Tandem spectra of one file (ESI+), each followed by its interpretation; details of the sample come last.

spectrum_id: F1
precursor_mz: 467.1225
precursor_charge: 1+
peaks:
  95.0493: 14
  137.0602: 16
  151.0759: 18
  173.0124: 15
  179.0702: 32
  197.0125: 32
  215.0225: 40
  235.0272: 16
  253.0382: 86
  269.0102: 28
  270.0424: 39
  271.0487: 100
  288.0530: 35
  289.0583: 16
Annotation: Formula only (level 4): C17H16F2N8O6, [M+H]+. RT 1.2 min.
Peak assignments: 95.0493 C6H7O+; 179.0702 C10H11O3+

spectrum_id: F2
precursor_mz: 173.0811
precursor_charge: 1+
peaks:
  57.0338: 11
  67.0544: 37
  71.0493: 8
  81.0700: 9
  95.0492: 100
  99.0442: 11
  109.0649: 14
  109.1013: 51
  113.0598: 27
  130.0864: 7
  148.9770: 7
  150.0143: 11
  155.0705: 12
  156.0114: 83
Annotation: Composition C8H13O4+; not identified further. RT 0.8 min.
Peak assignments: 57.0338 C3H5O+; 67.0544 C5H7+; 71.0493 C4H7O+; 81.0700 C6H9+ (C2H4O4 lost); 95.0492 C6H7O+ (C2H6O3 lost); 99.0442 C5H7O2+ (C3H6O2 lost); 109.0649 C7H9O+ (CH2O2 + H2O lost); 113.0598 C6H9O2+ (C2H4O2 lost); 155.0705 C8H11O3+ (H2O lost)

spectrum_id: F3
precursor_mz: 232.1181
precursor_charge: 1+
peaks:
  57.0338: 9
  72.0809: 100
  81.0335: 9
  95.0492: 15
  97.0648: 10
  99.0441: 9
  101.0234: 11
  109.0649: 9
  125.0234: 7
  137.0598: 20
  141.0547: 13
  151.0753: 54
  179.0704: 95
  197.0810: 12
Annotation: Composition C10H18NO5+; not identified further. RT 1.2 min.
Peak assignments: 57.0338 C3H5O+; 81.0335 C5H5O+; 95.0492 C6H7O+; 97.0648 C6H9O+; 99.0441 C5H7O2+; 101.0234 C4H5O3+; 109.0649 C7H9O+; 125.0234 C6H5O3+; 137.0598 C8H9O2+ (C2H9NO3 lost); 141.0547 C7H9O3+ (C3H9NO2 lost); 151.0753 C9H11O2+ (CH7NO3 lost); 179.0704 C10H11O3+ (2 H2O + NH3 lost); 197.0810 C10H13O4+ (H2O + NH3 lost)

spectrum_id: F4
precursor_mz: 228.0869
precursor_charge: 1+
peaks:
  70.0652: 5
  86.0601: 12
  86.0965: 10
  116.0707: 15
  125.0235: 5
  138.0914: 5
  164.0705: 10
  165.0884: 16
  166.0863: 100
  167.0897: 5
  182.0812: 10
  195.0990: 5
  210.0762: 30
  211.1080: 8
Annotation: Likely formula C10H13NO5 ([M+H]+, ion C10H14NO5+). RT 0.7 min.
Peak assignments: 70.0652 C4H8N+; 86.0601 C4H8NO+; 116.0707 C5H10NO2+; 125.0235 C6H5O3+; 138.0914 C8H12NO+ (C2H2O4 lost); 164.0705 C9H10NO2+ (CH2O2 + H2O lost); 166.0863 C9H12NO2+ (CH2O3 lost); 182.0812 C9H12NO3+ (CH2O2 lost); 210.0762 C10H12NO4+ (H2O lost)

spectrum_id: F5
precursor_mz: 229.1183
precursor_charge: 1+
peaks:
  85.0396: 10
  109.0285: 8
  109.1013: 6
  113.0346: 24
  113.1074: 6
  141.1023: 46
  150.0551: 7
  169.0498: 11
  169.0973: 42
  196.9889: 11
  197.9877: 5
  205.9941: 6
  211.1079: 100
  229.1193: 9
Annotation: Likely formula C10H16N2O4 ([M+H]+, ion C10H17N2O4+). Class: Carboxylic acids and derivatives. RT 1.2 min.
Peak assignments: 85.0396 C3H5N2O+; 109.0285 C6H5O2+; 109.1013 C8H13+; 113.0346 C4H5N2O2+; 113.1074 C6H13N2+; 141.1023 C7H13N2O+ (C3H4O3 lost); 150.0551 C8H8NO2+ (C2H9NO2 lost); 169.0498 C8H9O4+ (C2H8N2 lost); 169.0973 C8H13N2O2+ (C2H4O2 lost); 211.1079 C10H15N2O3+ (H2O lost); 229.1193 precursor
Candidates for C10H16N2O4 [M+H]+, with the chance of each: CC(C)CC1NC(=O)C(CC(=O)O)NC1=O, p=23%; something else, p=77%

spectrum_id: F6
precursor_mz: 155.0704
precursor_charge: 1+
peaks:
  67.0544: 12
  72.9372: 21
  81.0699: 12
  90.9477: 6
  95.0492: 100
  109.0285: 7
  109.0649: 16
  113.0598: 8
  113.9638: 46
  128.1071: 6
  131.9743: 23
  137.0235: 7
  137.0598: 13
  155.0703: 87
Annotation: Composition C8H11O3+; not identified further. RT 0.9 min.
Peak assignments: 67.0544 C5H7+ (C3H4O3 lost); 81.0699 C6H9+ (C2H2O3 lost); 95.0492 C6H7O+ (C2H4O2 lost); 109.0285 C6H5O2+ (C2H6O lost); 109.0649 C7H9O+ (CH2O2 lost); 113.0598 C6H9O2+ (C2H2O lost); 137.0598 C8H9O2+ (H2O lost); 155.0703 precursor

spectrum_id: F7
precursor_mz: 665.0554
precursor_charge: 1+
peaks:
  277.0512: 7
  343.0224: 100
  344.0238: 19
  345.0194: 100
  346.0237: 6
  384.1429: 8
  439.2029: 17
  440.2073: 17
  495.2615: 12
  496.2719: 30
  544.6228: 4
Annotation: No annotation. RT 1.1 min.

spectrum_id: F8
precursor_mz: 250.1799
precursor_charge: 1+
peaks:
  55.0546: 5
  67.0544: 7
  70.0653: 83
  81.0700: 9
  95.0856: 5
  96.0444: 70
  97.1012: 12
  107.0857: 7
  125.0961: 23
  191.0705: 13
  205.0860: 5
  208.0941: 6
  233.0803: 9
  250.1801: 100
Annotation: Likely formula C15H23NO2 ([M+H]+, ion C15H24NO2+). Class: Organooxygen compounds. RT 1.0 min.
Peak assignments: 55.0546 C4H7+; 67.0544 C5H7+; 70.0653 C4H8N+; 81.0700 C6H9+; 95.0856 C7H11+; 96.0444 C5H6NO+; 97.1012 C7H13+; 107.0857 C8H11+; 125.0961 C8H13O+; 250.1801 precursor
Candidates for C15H23NO2 [M+H]+, with the chance of each: 1-(2,3-dihydro-1H-pyrrol-1-yl)-2-methyldec-8-ene-1,3-dione, CC=CCCCCC(=O)C(C)C(=O)N1C=CCC1, p=51%; something else, p=49%

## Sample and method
Organism or sample type: Alternaria
Acquired on: Q Exactive
Preparation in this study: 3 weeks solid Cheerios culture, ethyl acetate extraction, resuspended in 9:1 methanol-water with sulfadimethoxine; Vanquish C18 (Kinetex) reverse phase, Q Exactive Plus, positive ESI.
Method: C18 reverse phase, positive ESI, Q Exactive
Material: fungal culture extract
Extract: ethyl acetate
Time: 3 weeks
Study: Chemical and Genetic Fungal Diversity
Repository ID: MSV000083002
